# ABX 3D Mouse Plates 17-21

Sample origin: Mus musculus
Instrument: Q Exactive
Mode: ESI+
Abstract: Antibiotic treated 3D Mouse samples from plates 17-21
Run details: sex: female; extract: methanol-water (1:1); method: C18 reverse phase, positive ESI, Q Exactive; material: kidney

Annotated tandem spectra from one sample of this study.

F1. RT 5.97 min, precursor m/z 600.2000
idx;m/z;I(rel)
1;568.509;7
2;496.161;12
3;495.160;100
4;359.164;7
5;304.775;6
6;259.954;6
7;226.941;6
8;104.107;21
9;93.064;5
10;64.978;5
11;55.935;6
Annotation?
No confident match or formula.

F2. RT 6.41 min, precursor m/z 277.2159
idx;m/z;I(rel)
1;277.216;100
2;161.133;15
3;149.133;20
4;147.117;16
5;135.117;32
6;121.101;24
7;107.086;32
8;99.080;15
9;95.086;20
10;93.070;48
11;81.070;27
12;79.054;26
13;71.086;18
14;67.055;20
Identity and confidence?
Composition C18H29O2+; not identified further. Estimated probability 1.00.
Annotated peaks: 277.216: C18H29O2+ (precursor); 161.133: C12H17+; 149.133: C11H17+; 147.117: C11H15+; 135.117: C10H15+; 121.101: C9H13+; 107.086: C8H11+; 99.080: C6H11O+; 95.086: C7H11+; 93.070: C7H9+; 81.070: C6H9+; 79.054: C6H7+; 71.086: C5H11+; 67.055: C5H7+

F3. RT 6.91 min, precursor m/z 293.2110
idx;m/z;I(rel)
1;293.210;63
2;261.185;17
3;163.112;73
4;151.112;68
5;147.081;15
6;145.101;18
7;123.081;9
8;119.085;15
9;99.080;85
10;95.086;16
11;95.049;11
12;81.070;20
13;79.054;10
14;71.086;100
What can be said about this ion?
Composition C18H29O3+; not identified further. Estimated probability 0.99.
Annotated peaks: 293.210: C18H29O3+ (precursor); 261.185: C17H25O2+ loss of CH4O; 163.112: C11H15O+; 151.112: C10H15O+; 147.081: C10H11O+; 145.101: C11H13+; 123.081: C8H11O+; 119.085: C9H11+; 99.080: C6H11O+; 95.086: C7H11+; 95.049: C6H7O+; 81.070: C6H9+; 79.054: C6H7+; 71.086: C5H11+

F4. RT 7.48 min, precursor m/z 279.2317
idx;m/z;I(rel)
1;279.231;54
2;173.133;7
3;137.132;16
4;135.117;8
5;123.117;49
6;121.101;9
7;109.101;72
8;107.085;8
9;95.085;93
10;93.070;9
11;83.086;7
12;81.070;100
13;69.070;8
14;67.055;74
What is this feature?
Composition C18H31O2+; not identified further. Class: Fatty Acyls. Estimated probability 1.00.
Annotated peaks: 279.231: C18H31O2+ (precursor); 137.132: C10H17+; 135.117: C10H15+; 123.117: C9H15+; 121.101: C9H13+; 109.101: C8H13+; 107.085: C8H11+; 95.085: C7H11+; 93.070: C7H9+; 83.086: C6H11+; 81.070: C6H9+; 69.070: C5H9+; 67.055: C5H7+

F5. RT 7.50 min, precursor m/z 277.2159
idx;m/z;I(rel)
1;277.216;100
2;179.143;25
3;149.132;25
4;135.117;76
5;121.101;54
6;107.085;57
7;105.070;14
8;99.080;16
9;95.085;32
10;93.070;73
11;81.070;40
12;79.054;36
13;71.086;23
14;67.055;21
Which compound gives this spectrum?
Composition C18H29O2+; not identified further. Estimated probability 1.00.
Annotated peaks: 277.216: C18H29O2+ (precursor); 179.143: C12H19O+ loss of C6H10O; 149.132: C11H17+; 135.117: C10H15+; 121.101: C9H13+; 107.085: C8H11+; 105.070: C8H9+; 99.080: C6H11O+; 95.085: C7H11+; 93.070: C7H9+; 81.070: C6H9+; 79.054: C6H7+; 71.086: C5H11+; 67.055: C5H7+

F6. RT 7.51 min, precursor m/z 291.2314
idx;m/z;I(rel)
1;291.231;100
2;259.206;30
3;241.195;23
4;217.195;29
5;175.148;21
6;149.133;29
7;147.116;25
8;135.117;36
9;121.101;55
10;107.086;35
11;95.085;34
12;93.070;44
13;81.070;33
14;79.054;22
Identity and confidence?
Composition C19H31O2+; not identified further. Class: Fatty Acyls. Estimated probability 1.00.
Annotated peaks: 291.231: C19H31O2+ (precursor); 259.206: C18H27O+ loss of CH4O; 241.195: C18H25+ loss of CH6O2; 217.195: C16H25+ loss of C3H6O2; 175.148: C13H19+; 149.133: C11H17+; 147.116: C11H15+; 135.117: C10H15+; 121.101: C9H13+; 107.086: C8H11+; 95.085: C7H11+; 93.070: C7H9+; 81.070: C6H9+; 79.054: C6H7+

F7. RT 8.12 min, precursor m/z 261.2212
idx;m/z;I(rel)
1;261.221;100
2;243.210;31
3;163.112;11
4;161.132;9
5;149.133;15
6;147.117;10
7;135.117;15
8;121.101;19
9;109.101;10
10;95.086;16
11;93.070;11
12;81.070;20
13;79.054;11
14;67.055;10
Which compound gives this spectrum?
Composition C18H29O+; not identified further. Class: Fatty Acyls. Estimated probability 1.00.
Annotated peaks: 261.221: C18H29O+ (precursor); 243.210: C18H27+ loss of H2O; 163.112: C11H15O+ loss of C7H14; 161.132: C12H17+; 149.133: C11H17+; 147.117: C11H15+; 135.117: C10H15+; 121.101: C9H13+; 109.101: C8H13+; 95.086: C7H11+; 93.070: C7H9+; 81.070: C6H9+; 79.054: C6H7+; 67.055: C5H7+
